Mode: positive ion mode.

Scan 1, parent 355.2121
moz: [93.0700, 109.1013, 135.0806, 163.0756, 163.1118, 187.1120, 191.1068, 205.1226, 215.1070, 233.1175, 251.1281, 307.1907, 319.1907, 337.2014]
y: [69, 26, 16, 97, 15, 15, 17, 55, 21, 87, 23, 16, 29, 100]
annotation: ["C7H9+", "C8H13+", "C9H11O+", "C10H11O2+ loss of C9H20O4", "C11H15O+ loss of C8H16O5", "C13H15O+ loss of C6H16O5", "C12H15O2+ loss of C7H16O4", "C13H17O2+ loss of C6H14O4", null, null, "C14H19O4+ loss of C5H12O2", "C18H27O4+ loss of CH4O2", "C19H27O4+ loss of 2 H2O", "C19H29O5+ loss of H2O"]
Best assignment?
Ion formula probably C19H31O6+. (p = 0.80). RT 5.9 min.

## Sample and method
Acquired on: Q Exactive
Sample metadata: run type: standard; method: Q Exactive; material: 7'-COOH-L-NGG
Title: 220420 PcuspJA EnvMetabOrbi
